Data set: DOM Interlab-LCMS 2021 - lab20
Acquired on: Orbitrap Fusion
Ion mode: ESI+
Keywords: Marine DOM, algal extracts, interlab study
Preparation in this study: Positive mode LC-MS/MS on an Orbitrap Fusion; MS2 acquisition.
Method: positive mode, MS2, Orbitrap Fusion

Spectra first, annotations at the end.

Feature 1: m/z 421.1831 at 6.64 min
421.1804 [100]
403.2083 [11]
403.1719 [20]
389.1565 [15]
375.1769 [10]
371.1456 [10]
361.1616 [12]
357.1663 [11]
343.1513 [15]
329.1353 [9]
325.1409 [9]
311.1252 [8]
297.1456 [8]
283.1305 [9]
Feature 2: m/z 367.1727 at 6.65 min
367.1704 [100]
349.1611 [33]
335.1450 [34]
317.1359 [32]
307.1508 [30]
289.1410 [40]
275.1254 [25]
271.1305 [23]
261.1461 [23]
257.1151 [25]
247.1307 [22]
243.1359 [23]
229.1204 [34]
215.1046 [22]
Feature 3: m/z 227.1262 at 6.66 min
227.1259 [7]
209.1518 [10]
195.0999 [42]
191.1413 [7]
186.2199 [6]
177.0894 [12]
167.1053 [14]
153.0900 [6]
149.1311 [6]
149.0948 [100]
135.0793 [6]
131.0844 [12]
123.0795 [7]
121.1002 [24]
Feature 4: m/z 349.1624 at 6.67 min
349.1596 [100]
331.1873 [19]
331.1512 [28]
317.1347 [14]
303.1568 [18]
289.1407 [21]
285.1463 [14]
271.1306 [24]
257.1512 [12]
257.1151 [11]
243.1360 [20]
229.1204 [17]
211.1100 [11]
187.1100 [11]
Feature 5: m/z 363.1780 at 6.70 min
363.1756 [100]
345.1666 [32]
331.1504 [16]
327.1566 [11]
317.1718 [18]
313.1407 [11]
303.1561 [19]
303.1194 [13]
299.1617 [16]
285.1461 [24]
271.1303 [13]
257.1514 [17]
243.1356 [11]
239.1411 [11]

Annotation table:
1 (421.1831): Ion C22H29O8+, likely [M+H]+ of C22H28O8; structure open.
Peak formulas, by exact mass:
- 283.1305: C18H19O3+
- 297.1456: C19H21O3+
- 311.1252: C19H19O4+
- 325.1409: C20H21O4+ (loss of C2H8O4)
- 329.1353: C19H21O5+ (loss of C3H8O3)
- 343.1513: C20H23O5+ (loss of C2H6O3)
- 357.1663: C21H25O5+ (loss of CH2O2 + H2O)
- 361.1616: C20H25O6+ (loss of C2H4O2)
- 371.1456: C21H23O6+ (loss of CH6O2)
- 375.1769: C21H27O6+ (loss of CH2O2)
- 389.1565: C21H25O7+ (loss of CH4O)
- 403.1719: C22H27O7+ (loss of H2O)
- 421.1804: C22H29O8+ (precursor)
2 (367.1727): Ion C19H27O7+, likely [M+H]+ of C19H26O7; structure open.
Peak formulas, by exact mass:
- 215.1046: C14H15O2+
- 229.1204: C15H17O2+
- 243.1359: C16H19O2+
- 247.1307: C15H19O3+
- 257.1151: C16H17O3+
- 261.1461: C16H21O3+
- 271.1305: C17H19O3+ (loss of C2H8O4)
- 275.1254: C16H19O4+ (loss of C3H8O3)
- 289.1410: C17H21O4+ (loss of C2H6O3)
- 307.1508: C17H23O5+ (loss of C2H4O2)
- 317.1359: C18H21O5+ (loss of CH6O2)
- 335.1450: C18H23O6+ (loss of CH4O)
- 349.1611: C19H25O6+ (loss of H2O)
- 367.1704: C19H27O7+ (precursor)
3 (227.1262): Composition C12H19O4+; not identified further.
Peak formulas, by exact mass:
- 121.1002: C9H13+
- 123.0795: C8H11O+
- 131.0844: C10H11+ (loss of C2H8O4)
- 135.0793: C9H11O+ (loss of C3H8O3)
- 149.0948: C10H13O+ (loss of C2H6O3)
- 149.1311: C11H17+ (loss of CH2O4)
- 153.0900: C9H13O2+ (loss of C3H6O2)
- 167.1053: C10H15O2+ (loss of C2H4O2)
- 177.0894: C11H13O2+ (loss of CH6O2)
- 195.0999: C11H15O3+ (loss of CH4O)
- 227.1259: C12H19O4+ (precursor)
4 (349.1624): Composition C19H25O6+; not identified further.
Peak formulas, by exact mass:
- 187.1100: C13H15O+
- 211.1100: C15H15O+
- 229.1204: C15H17O2+
- 243.1360: C16H19O2+
- 257.1151: C16H17O3+ (loss of C3H8O3)
- 257.1512: C17H21O2+ (loss of C2H4O4)
- 271.1306: C17H19O3+ (loss of C2H6O3)
- 285.1463: C18H21O3+ (loss of CH2O2 + H2O)
- 289.1407: C17H21O4+ (loss of C2H4O2)
- 303.1568: C18H23O4+ (loss of CH2O2)
- 317.1347: C18H21O5+ (loss of CH4O)
- 331.1512: C19H23O5+ (loss of H2O)
- 349.1596: C19H25O6+ (precursor)
5 (363.1780): Ion C20H27O6+, likely [M+H]+ of C20H26O6; structure open.
Peak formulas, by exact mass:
- 239.1411: C17H19O+
- 243.1356: C16H19O2+
- 257.1514: C17H21O2+
- 271.1303: C17H19O3+ (loss of C3H8O3)
- 285.1461: C18H21O3+ (loss of C2H6O3)
- 299.1617: C19H23O3+ (loss of CH2O2 + H2O)
- 303.1194: C17H19O5+ (loss of C3H8O)
- 303.1561: C18H23O4+ (loss of C2H4O2)
- 313.1407: C19H21O4+ (loss of CH6O2)
- 317.1718: C19H25O4+ (loss of CH2O2)
- 327.1566: C20H23O4+ (loss of 2 H2O)
- 331.1504: C19H23O5+ (loss of CH4O)
- 345.1666: C20H25O5+ (loss of H2O)
- 363.1756: C20H27O6+ (precursor)
